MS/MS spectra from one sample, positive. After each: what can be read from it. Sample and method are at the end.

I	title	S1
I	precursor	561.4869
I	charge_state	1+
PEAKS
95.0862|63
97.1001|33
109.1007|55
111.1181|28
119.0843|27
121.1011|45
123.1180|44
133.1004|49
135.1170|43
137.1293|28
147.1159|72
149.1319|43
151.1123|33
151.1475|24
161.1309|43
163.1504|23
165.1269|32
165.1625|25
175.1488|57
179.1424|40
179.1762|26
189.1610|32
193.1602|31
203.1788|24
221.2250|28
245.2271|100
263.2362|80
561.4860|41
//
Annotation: The ion is C36H65O4+. Class: Fatty Acyls. Confidence 1.00. Observed at 499 s.
Peaks:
m/z 561.4860 precursor
m/z 263.2362 C18H31O+
m/z 245.2271 C18H29+
m/z 221.2250 C16H29+
m/z 203.1788 C15H23+
m/z 179.1424 C12H19O+
m/z 175.1488 C13H19+
m/z 165.1625 C12H21+
m/z 165.1269 C11H17O+
m/z 151.1475 C11H19+
m/z 151.1123 C10H15O+
m/z 149.1319 C11H17+
m/z 147.1159 C11H15+
m/z 135.1170 C10H15+
m/z 133.1004 C10H13+
m/z 121.1011 C9H13+
m/z 119.0843 C9H11+
m/z 109.1007 C8H13+
m/z 97.1001 C7H13+
m/z 95.0862 C7H11+

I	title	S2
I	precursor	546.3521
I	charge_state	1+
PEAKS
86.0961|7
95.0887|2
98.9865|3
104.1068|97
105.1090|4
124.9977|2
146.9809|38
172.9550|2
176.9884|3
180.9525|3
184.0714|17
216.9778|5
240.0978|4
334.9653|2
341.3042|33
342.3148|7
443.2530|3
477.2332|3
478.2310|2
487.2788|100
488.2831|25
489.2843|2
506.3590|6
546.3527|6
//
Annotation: [M+Na]+ of C26H54NO7P. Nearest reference: LPC 18:0; the fit is partial. The spectrum gives chain length, not branching or attachment site. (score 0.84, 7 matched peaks). Observed at 443 s.
Peaks:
m/z 546.3527 precursor
m/z 487.2788 C23H45NaO7P+ (loss of C3H9N)
m/z 443.2530 C21H41NaO6P+
m/z 341.3042 C21H41O3+
m/z 146.9809 C2H5NaO4P+
m/z 104.1068 C5H14NO+

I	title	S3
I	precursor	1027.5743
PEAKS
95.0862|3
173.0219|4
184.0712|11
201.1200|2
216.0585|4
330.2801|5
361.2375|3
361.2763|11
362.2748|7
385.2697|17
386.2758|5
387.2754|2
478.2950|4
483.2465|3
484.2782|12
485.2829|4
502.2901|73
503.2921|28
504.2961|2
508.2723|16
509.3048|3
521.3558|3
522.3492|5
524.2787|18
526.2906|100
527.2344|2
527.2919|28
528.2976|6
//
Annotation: No annotation. Observed at 385 s.

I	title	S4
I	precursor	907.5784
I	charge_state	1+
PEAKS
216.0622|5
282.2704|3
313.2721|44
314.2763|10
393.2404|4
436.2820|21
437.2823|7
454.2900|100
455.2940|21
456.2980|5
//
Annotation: The ion is C42H89N2O14P2+. Class: Glycerophospholipids. Confidence 1.00. Observed at 396 s.
Peaks:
m/z 313.2721 C19H37O3+
m/z 216.0622 C5H15NO6P+

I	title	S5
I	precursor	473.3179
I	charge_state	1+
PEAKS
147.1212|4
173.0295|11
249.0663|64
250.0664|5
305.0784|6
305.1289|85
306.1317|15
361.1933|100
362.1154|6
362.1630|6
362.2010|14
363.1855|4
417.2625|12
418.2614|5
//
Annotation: Ion C29H46O3P+, likely [M+H]+ of C29H45O3P; structure open. Confidence 0.93. Observed at 569 s.
Ranked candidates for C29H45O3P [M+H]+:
CC(C)(C)c1ccc(OP(C)(=O)Oc2ccc(C(C)(C)C)cc2C(C)(C)C)c(C(C)(C)C)c1, p=25%
bis(2,4-ditert-butylphenyl) methyl phosphite, COP(Oc1ccc(C(C)(C)C)cc1C(C)(C)C)Oc1ccc(C(C)(C)C)cc1C(C)(C)C, p=14%
Cc1cc(C(C)(C)C)c(OP(O)Oc2ccc(C(C)(C)C)cc2C(C)(C)C)c(C(C)(C)C)c1, p=11%
none of these, p=50%
Peaks:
m/z 362.2010 C21H31O3P+•
m/z 361.1933 C21H30O3P+
m/z 305.1289 C17H22O3P+
m/z 249.0663 C13H14O3P+

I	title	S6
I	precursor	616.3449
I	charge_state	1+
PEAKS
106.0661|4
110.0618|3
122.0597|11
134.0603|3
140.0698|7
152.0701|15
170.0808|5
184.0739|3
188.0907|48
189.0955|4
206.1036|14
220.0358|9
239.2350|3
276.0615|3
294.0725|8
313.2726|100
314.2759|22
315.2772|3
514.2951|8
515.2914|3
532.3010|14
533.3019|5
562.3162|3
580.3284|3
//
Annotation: Ion C27H55NO12P+, likely [M+H]+ of C27H54NO12P; structure open. Class: Glycerophospholipids. Confidence 0.91. Observed at 383 s.
Ranked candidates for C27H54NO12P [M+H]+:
CCCCCCCCCCCCCCCC(=O)OCC(O)COP(=O)(O)OCCNCC1(O)OCC(O)C(O)C1O, p=41%
CCCCCCCCCCCCCCCC(=O)OC(CO)COP(=O)(O)OCCNCC1(O)OCC(O)C(O)C1O, p=13%
none of these, p=46%
Peaks:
m/z 532.3010 C26H47NO8P+ (loss of CH8O4)
m/z 313.2726 C19H37O3+
m/z 294.0725 C10H17NO7P+
m/z 220.0358 C7H11NO5P+
m/z 188.0907 C8H14NO4+
m/z 170.0808 C8H12NO3+
m/z 152.0701 C8H10NO2+
m/z 140.0698 C7H10NO2+
m/z 122.0597 C7H8NO+

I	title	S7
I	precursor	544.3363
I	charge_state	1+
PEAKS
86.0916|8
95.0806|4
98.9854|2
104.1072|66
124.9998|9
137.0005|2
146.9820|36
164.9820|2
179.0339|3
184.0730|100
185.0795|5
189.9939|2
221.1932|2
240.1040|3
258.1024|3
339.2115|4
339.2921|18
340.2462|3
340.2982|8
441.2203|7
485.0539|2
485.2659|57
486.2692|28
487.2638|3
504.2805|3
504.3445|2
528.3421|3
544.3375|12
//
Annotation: The ion is C26H52NNaO7P+. Confidence 0.95. Observed at 413 s.
Peaks:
m/z 544.3375 precursor
m/z 339.2921 C24H37N+•
m/z 185.0795 C9H13O4+
m/z 146.9820 C2H5NaO4P+
m/z 104.1072 C5H14NO+

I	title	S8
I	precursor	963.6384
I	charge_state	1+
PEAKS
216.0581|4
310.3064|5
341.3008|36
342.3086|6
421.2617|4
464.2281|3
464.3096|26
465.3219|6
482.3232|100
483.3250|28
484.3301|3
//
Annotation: The ion is C46H97N2O14P2+. Confidence 0.95. Observed at 433 s.

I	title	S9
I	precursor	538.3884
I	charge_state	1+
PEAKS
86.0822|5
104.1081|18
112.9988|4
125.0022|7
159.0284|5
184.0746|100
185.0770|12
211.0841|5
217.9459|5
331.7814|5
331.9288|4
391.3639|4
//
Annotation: lysophosphatidylcholine; LPC 19:0; C27H56NO7P; [M+H]+. Observed at 458 s.
Peaks:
m/z 184.0746 C12H10NO+
m/z 112.9988 CH6O4P+

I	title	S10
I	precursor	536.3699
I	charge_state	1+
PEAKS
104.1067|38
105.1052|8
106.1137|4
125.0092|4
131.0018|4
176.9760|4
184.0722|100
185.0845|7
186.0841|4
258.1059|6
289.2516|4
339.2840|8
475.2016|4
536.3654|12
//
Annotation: [M+H]+ of LPC 19:1, C27H54NO7P (rule-based lipid annotation). The chain is known only by its carbons and double bonds. Observed at 431 s.
Peaks:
m/z 536.3654 precursor
m/z 184.0722 C5H15NO4P+
m/z 104.1067 C5H14NO+

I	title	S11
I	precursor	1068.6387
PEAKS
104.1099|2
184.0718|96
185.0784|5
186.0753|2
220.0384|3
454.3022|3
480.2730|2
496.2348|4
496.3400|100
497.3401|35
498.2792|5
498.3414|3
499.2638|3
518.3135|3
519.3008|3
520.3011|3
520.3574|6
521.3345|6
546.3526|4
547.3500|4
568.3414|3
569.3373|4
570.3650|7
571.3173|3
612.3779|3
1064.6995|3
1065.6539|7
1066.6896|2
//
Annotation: Unassigned. Observed at 395 s.

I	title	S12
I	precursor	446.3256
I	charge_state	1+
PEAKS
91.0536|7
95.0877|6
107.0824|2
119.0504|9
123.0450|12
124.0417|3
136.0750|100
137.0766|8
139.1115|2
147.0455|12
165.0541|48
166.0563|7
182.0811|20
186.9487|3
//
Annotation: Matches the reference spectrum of FA 18:1 amide of tyrosine: C27H43NO4, ion [M+H]+. Double-bond position and branching are not determined. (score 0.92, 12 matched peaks). Observed at 476 s.
Peaks:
m/z 182.0811 C9H12NO3+
m/z 165.0541 C9H9O3+
m/z 136.0750 C8H10NO+
m/z 91.0536 C7H7+

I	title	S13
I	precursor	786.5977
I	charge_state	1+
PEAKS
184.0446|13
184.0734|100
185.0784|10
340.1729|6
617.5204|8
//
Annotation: Lipid: PC 36:2 (C44H84NO8P, [M+H]+). Only the total of carbons and double bonds is known. Observed at 653 s.
Peaks:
m/z 184.0734 C5H15NO4P+

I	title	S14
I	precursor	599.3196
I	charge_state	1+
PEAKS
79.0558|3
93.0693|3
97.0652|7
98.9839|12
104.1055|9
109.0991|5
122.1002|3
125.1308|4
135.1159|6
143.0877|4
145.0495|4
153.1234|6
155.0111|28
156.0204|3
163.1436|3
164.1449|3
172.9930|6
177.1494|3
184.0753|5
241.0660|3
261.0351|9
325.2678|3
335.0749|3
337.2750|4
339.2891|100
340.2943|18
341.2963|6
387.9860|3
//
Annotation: Ion C27H52O12P+, likely [M+H]+ of C27H51O12P; structure open. Class: Glycerophospholipids. Confidence 0.94. Observed at 399 s.
Peaks:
m/z 339.2891 C21H39O3+
m/z 261.0351 C6H14O9P+
m/z 172.9930 C2H5O9+
m/z 135.1159 C10H15+
m/z 98.9839 H4O4P+
m/z 97.0652 C6H9O+

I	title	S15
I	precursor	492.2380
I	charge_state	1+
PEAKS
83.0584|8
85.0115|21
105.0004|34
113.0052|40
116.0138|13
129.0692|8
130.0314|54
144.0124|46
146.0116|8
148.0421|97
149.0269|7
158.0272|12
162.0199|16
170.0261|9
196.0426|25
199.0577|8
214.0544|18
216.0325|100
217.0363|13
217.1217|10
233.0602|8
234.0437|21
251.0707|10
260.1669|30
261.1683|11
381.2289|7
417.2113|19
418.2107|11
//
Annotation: Ion C21H38N3O8S+, likely [M+H]+ of C21H37N3O8S; structure open. Confidence 0.93. Observed at 292 s.
Ranked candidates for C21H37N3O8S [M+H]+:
CCCCCCCCOC(=O)CCSCC(NC(=O)CCC(N)C(=O)O)C(=O)NCC(=O)O (in silico), p=11%
CCCCC(CC)COC(=O)CCSCC(NC(=O)CCC(N)C(=O)O)C(=O)NCC(=O)O (in silico), p=6%
none of these, p=83%
Peaks:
m/z 418.2107 C19H34N2O6S+•
m/z 381.2289 C18H37O6S+
m/z 260.1669 C13H26NO2S+
m/z 251.0707 C16H11O3+
m/z 234.0437 C8H12NO5S+
m/z 233.0602 C16H9O2+
m/z 217.1217 C14H17O2+
m/z 216.0325 C8H10NO4S+
m/z 214.0544 C5H12NO8+
m/z 199.0577 C13H11S+
m/z 196.0426 C9H10NO2S+
m/z 170.0261 C7H8NO2S+
m/z 158.0272 C6H8NO2S+
m/z 149.0269 C5H9O3S+
m/z 148.0421 C5H10NO2S+
m/z 130.0314 C5H8NOS+
m/z 129.0692 C10H9+
m/z 113.0052 C5H5OS+
m/z 105.0004 C3H5O2S+

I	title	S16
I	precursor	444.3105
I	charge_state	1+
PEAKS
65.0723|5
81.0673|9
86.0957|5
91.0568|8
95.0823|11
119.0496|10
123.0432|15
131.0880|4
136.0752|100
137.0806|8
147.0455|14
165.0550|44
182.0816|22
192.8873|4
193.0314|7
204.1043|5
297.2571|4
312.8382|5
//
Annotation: [M+H]+ of FA 18:2 amide of tyrosine, C27H41NO4; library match, given at the level the spectrum supports. Double-bond position and branching are not determined. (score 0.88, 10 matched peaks). Observed at 451 s.
Peaks:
m/z 182.0816 C9H12NO3+
m/z 165.0550 C9H9O3+
m/z 136.0752 C8H10NO+
m/z 123.0432 C7H7O2+
m/z 119.0496 C8H7O+

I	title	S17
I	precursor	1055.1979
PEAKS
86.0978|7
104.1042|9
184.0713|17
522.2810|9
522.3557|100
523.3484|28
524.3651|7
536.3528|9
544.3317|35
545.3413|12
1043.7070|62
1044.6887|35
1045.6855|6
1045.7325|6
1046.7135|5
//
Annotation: No annotation. Observed at 411 s.

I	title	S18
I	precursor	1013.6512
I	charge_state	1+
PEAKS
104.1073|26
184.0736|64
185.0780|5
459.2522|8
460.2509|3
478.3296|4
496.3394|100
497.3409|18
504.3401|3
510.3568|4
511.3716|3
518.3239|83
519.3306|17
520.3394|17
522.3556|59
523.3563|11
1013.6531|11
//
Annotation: The ion is C48H100N2NaO14P2+. Class: Glycerophospholipids. Confidence 0.96. Observed at 403 s.
Peaks:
m/z 1013.6531 precursor
m/z 104.1073 C5H14NO+

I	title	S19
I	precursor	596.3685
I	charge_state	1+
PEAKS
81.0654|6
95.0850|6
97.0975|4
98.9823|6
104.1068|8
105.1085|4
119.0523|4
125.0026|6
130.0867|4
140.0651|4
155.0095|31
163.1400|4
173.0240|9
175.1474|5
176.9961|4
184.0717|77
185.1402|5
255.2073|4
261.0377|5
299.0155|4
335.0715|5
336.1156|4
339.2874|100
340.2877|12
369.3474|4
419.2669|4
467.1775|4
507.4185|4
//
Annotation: Lipid: LPC 24:6 (C32H54NO7P, [M+H]+). Observed at 408 s.
Peaks:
m/z 339.2874 C21H39O3+
m/z 184.0717 C5H15NO4P+
m/z 175.1474 C13H19+
m/z 155.0095 C3H8O5P+
m/z 104.1068 C5H14NO+
m/z 95.0850 C7H11+

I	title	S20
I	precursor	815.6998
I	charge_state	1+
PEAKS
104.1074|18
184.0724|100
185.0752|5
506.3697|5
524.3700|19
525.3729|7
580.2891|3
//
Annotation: Lipid: SM 42:1;O2 (C47H95N2O6P, [M+H]+). Observed at 442 s.
Peaks:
m/z 184.0724 C5H15NO4P+
m/z 104.1074 C5H14NO+

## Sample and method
Species: Mus musculus
Acquired on: maXis
Material: liver
Treatment: antibiotics and bile acid gavage
Project: Antibiotic Mice Liver data
